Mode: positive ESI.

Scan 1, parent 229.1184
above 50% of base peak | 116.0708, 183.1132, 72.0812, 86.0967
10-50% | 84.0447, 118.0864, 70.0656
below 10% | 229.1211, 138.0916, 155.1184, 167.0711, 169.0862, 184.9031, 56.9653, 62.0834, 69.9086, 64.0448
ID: Likely formula C10H16N2O4 ([M+H]+, ion C10H17N2O4+). RT 50 s.
Possible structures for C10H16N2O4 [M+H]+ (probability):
  Pyroglutamylvaline, CC(C)C(NC(=O)C1CCC(=O)N1)C(=O)O (0.24)
  Hydroxyprolyl-Proline, O=C(O)C1CCCN1C(=O)C1CC(O)CN1 (0.03)
  CC(C)C(N)C(=O)N1C(=O)CCC1C(=O)O (0.03)
  other (0.70)
Annotated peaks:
  m/z 70.0656 C4H8N+
  m/z 72.0812 C4H10N+
  m/z 84.0447 C4H6NO+
  m/z 86.0967 C5H12N+
  m/z 116.0708 C5H10NO2+
  m/z 118.0864 C5H12NO2+
  m/z 138.0916 C8H12NO+ loss of C2H5NO3
  m/z 155.1184 C8H15N2O+ loss of C2H2O3
  m/z 183.1132 C9H15N2O2+ loss of CH2O2
  m/z 229.1211 C10H17N2O4+ (precursor)

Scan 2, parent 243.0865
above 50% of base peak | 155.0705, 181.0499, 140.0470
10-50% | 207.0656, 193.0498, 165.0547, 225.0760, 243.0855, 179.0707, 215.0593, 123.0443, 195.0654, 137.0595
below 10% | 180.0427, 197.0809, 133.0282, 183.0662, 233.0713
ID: Likely formula C11H14O6 ([M+H]+, ion C11H15O6+). RT 51 s.
Possible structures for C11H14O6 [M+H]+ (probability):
  2,3-dihydroxy-1-(4-hydroxy-3,5-dimethoxyphenyl)propan-1-one, COc1cc(C(=O)C(O)CO)cc(OC)c1O (0.48)
  methyl 2-hydroxy-2-(4-hydroxy-3,5-dimethoxyphenyl)acetate, COC(=O)C(O)c1cc(OC)c(O)c(OC)c1 (0.04)
  other (0.48)
Annotated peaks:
  m/z 123.0443 C7H7O2+
  m/z 133.0282 C8H5O2+
  m/z 137.0595 C8H9O2+
  m/z 140.0470 C7H8O3+•
  m/z 155.0705 C8H11O3+ loss of C3H4O3
  m/z 165.0547 C9H9O3+ loss of C2H6O3
  m/z 179.0707 C10H11O3+ loss of CH2O2 + H2O
  m/z 181.0499 C9H9O4+ loss of C2H6O2
  m/z 183.0662 C9H11O4+ loss of C2H4O2
  m/z 193.0498 C10H9O4+ loss of CH6O2
  m/z 195.0654 C10H11O4+ loss of CH4O2
  m/z 197.0809 C10H13O4+ loss of CH2O2
  m/z 207.0656 C11H11O4+ loss of 2 H2O
  m/z 225.0760 C11H13O5+ loss of H2O
  m/z 243.0855 C11H15O6+ (precursor)

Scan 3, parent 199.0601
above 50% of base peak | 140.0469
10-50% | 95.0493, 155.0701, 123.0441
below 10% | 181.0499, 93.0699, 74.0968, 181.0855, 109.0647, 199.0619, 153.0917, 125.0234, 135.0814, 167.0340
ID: [M+H]+ of Syringic acid (C9H10O5); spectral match. COc1cc(C(=O)O)cc(OC)c1O. RT 55 s.
Annotated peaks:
  m/z 95.0493 C6H7O+
  m/z 123.0441 C7H7O2+ loss of C2H4O3
  m/z 125.0234 C6H5O3+ loss of C3H6O2
  m/z 140.0469 C7H8O3+•
  m/z 155.0701 C8H11O3+ loss of CO2
  m/z 167.0340 C8H7O4+ loss of CH4O
  m/z 181.0499 C9H9O4+ loss of H2O
  m/z 199.0619 C9H11O5+ (precursor)

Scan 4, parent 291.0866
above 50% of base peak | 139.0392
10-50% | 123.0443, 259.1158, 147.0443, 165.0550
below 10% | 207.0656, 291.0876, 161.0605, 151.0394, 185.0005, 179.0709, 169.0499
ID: epicatechin, C15H14O6, [M+H]+, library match (level 2). SMILES Oc1cc(O)c2c(c1)OC(c1ccc(O)c(O)c1)C(O)C2 Could also be 3`,4,4`,5,7-Pentahydroxyflavan (Oc1cc(O)c2c(c1)OC(c1ccc(O)c(O)c1)CC2O). RT 57 s.
Annotated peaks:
  m/z 123.0443 C7H7O2+
  m/z 139.0392 C7H7O3+
  m/z 147.0443 C9H7O2+
  m/z 151.0394 C8H7O3+
  m/z 161.0605 C10H9O2+
  m/z 165.0550 C9H9O3+
  m/z 169.0499 C8H9O4+
  m/z 179.0709 C10H11O3+
  m/z 207.0656 C11H11O4+ loss of C4H4O2
  m/z 291.0876 C15H15O6+ (precursor)

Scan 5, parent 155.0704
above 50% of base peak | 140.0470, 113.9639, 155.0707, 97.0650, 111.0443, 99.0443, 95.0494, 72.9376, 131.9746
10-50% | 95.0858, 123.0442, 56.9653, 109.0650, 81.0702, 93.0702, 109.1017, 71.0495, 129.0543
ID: Likely formula C8H10O3 ([M+H]+, ion C8H11O3+). RT 63 s.
Possible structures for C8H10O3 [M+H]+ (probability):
  Syringol, COc1cccc(OC)c1O (0.42)
  2,5-Dimethoxyphenol, COc1ccc(OC)c(O)c1 (0.06)
  2,4-Dimethoxyphenol, COc1ccc(O)c(OC)c1 (0.04)
  other (0.48)
Annotated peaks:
  m/z 71.0495 C4H7O+ loss of C4H4O2
  m/z 81.0702 C6H9+ loss of C2H2O3
  m/z 93.0702 C7H9+ loss of CH2O3
  m/z 95.0494 C6H7O+ loss of C2H4O2
  m/z 97.0650 C6H9O+ loss of C2H2O2
  m/z 99.0443 C5H7O2+ loss of C3H4O
  m/z 109.0650 C7H9O+ loss of CH2O2
  m/z 111.0443 C6H7O2+ loss of C2H4O
  m/z 123.0442 C7H7O2+ loss of CH4O
  m/z 129.0543 C6H9O3+ loss of C2H2
  m/z 140.0470 C7H8O3+•
  m/z 155.0707 C8H11O3+ (precursor)

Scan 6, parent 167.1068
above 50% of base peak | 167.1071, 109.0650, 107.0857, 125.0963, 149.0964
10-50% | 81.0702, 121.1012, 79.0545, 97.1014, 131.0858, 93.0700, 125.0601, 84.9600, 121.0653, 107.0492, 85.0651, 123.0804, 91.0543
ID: Composition C10H15O2+; not identified further. RT 64 s.
Annotated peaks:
  m/z 79.0545 C6H7+ loss of C4H8O2
  m/z 81.0702 C6H9+ loss of C4H6O2
  m/z 85.0651 C5H9O+ loss of C5H6O
  m/z 91.0543 C7H7+ loss of C3H8O2
  m/z 93.0700 C7H9+ loss of C3H6O2
  m/z 97.1014 C7H13+ loss of C3H2O2
  m/z 107.0492 C7H7O+ loss of C3H8O
  m/z 107.0857 C8H11+ loss of C2H4O2
  m/z 109.0650 C7H9O+ loss of C3H6O
  m/z 121.0653 C8H9O+ loss of C2H6O
  m/z 121.1012 C9H13+ loss of CH2O2
  m/z 123.0804 C8H11O+ loss of C2H4O
  m/z 125.0601 C7H9O2+ loss of C3H6
  m/z 125.0963 C8H13O+ loss of C2H2O
  m/z 131.0858 C10H11+ loss of 2 H2O
  m/z 149.0964 C10H13O+ loss of H2O
  m/z 167.1071 C10H15O2+ (precursor)

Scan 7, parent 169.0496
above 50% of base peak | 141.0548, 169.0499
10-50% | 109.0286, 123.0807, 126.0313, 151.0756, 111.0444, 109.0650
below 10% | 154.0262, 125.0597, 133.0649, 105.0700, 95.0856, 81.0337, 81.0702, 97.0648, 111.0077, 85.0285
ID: Likely formula C8H8O4 ([M+H]+, ion C8H9O4+). RT 64 s.
Possible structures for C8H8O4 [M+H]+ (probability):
  2,6-Dimethoxyquinone, COC1=CC(=O)C=C(OC)C1=O (0.18)
  2,5-Dimethoxy-1,4-benzoquinone, COC1=CC(=O)C(OC)=CC1=O (0.14)
  4,5-dimethoxycyclohexa-3,5-diene-1,2-dione, COC1=CC(=O)C(=O)C=C1OC (0.05)
  3,5-dimethoxycyclohexa-3,5-diene-1,2-dione, COC1=CC(=O)C(=O)C(OC)=C1 (0.04)
  other (0.59)
Annotated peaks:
  m/z 81.0337 C5H5O+ loss of C3H4O3
  m/z 81.0702 C6H9+ loss of C2O4
  m/z 97.0648 C6H9O+ loss of C2O3
  m/z 109.0286 C6H5O2+ loss of C2H4O2
  m/z 111.0077 C5H3O3+ loss of C3H6O
  m/z 111.0444 C6H7O2+ loss of C2H2O2
  m/z 125.0597 C7H9O2+ loss of CO2
  m/z 126.0313 C6H6O3+•
  m/z 141.0548 C7H9O3+ loss of CO
  m/z 169.0499 C8H9O4+ (precursor)

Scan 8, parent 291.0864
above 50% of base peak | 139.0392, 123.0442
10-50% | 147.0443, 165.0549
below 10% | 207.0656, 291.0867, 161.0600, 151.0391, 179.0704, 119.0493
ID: C15H14O6, seen as [M+H]+. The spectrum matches epicatechin, Oc1cc(O)c2c(c1)OC(c1ccc(O)c(O)c1)C(O)C2 (MSI level 2). The isomer 3`,4,4`,5,7-Pentahydroxyflavan (Oc1cc(O)c2c(c1)OC(c1ccc(O)c(O)c1)CC2O) fits about as well. RT 73 s.
Annotated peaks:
  m/z 119.0493 C8H7O+
  m/z 123.0442 C7H7O2+
  m/z 139.0392 C7H7O3+
  m/z 147.0443 C9H7O2+
  m/z 151.0391 C8H7O3+
  m/z 161.0600 C10H9O2+
  m/z 165.0549 C9H9O3+
  m/z 179.0704 C10H11O3+
  m/z 207.0656 C11H11O4+ loss of C4H4O2
  m/z 291.0867 C15H15O6+ (precursor)

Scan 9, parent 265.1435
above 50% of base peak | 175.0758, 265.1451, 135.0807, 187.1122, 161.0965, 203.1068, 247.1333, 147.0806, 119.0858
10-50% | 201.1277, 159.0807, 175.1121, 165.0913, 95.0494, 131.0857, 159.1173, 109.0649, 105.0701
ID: C15H21O4+ fits the precursor and fragments; [M+H]+ of C15H20O4. Structure not assigned. RT 73 s.
Annotated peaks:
  m/z 95.0494 C6H7O+
  m/z 105.0701 C8H9+
  m/z 109.0649 C7H9O+
  m/z 119.0858 C9H11+
  m/z 131.0857 C10H11+
  m/z 135.0807 C9H11O+
  m/z 147.0806 C10H11O+
  m/z 159.0807 C11H11O+
  m/z 159.1173 C12H15+
  m/z 161.0965 C11H13O+
  m/z 165.0913 C10H13O2+
  m/z 175.0758 C11H11O2+ loss of C4H10O2
  m/z 175.1121 C12H15O+ loss of C3H6O3
  m/z 187.1122 C13H15O+ loss of C2H6O3
  m/z 201.1277 C14H17O+ loss of CH2O2 + H2O
  m/z 203.1068 C13H15O2+ loss of C2H6O2
  m/z 247.1333 C15H19O3+ loss of H2O
  m/z 265.1451 C15H21O4+ (precursor)

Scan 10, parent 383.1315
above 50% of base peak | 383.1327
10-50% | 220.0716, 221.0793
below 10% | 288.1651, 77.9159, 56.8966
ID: Composition C16H24NaO9+; not identified further. RT 76 s.
Annotated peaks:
  m/z 220.0716 C10H13NaO4+•
  m/z 221.0793 C10H14NaO4+
  m/z 383.1327 C16H24NaO9+ (precursor)

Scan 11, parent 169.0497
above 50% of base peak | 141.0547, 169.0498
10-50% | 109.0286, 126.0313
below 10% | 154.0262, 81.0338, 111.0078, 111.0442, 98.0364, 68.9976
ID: Likely formula C8H8O4 ([M+H]+, ion C8H9O4+). RT 79 s.
Possible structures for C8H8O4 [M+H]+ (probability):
  2,6-Dimethoxyquinone, COC1=CC(=O)C=C(OC)C1=O (0.30)
  2,5-Dimethoxy-1,4-benzoquinone, COC1=CC(=O)C(OC)=CC1=O (0.17)
  4,5-dimethoxycyclohexa-3,5-diene-1,2-dione, COC1=CC(=O)C(=O)C=C1OC (0.09)
  3,5-dimethoxycyclohexa-3,5-diene-1,2-dione, COC1=CC(=O)C(=O)C(OC)=C1 (0.05)
  other (0.39)
Annotated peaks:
  m/z 81.0338 C5H5O+ loss of C3H4O3
  m/z 109.0286 C6H5O2+ loss of C2H4O2
  m/z 111.0078 C5H3O3+ loss of C3H6O
  m/z 126.0313 C6H6O3+•
  m/z 141.0547 C7H9O3+ loss of CO
  m/z 169.0498 C8H9O4+ (precursor)

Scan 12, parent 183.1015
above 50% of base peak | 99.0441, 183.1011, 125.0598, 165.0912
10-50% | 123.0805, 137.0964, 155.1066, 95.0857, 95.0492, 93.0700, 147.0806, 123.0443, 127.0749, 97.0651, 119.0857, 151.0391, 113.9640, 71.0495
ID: Composition C10H15O3+; not identified further. RT 86 s.
Annotated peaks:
  m/z 71.0495 C4H7O+
  m/z 93.0700 C7H9+ loss of C3H6O3
  m/z 95.0492 C6H7O+ loss of C4H8O2
  m/z 95.0857 C7H11+ loss of C3H4O3
  m/z 97.0651 C6H9O+ loss of C4H6O2
  m/z 99.0441 C5H7O2+ loss of C5H8O
  m/z 119.0857 C9H11+ loss of CH2O2 + H2O
  m/z 123.0443 C7H7O2+ loss of C3H8O
  m/z 123.0805 C8H11O+ loss of C2H4O2
  m/z 125.0598 C7H9O2+ loss of C3H6O
  m/z 127.0749 C7H11O2+ loss of C3H4O
  m/z 137.0964 C9H13O+ loss of CH2O2
  m/z 147.0806 C10H11O+ loss of 2 H2O
  m/z 155.1066 C9H15O2+ loss of CO
  m/z 165.0912 C10H13O2+ loss of H2O
  m/z 183.1011 C10H15O3+ (precursor)

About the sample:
Source: Homo sapiens
MS platform: Q Exactive
Clinical group: Staphylococcus aureus device infection
Treatment: bacteriophage therapy with antibiotics
Extract: ethanol-water (1:1)
Method: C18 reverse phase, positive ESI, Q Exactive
Time: day 33
Material: skin swab
Title: Bacteriophage
Keywords: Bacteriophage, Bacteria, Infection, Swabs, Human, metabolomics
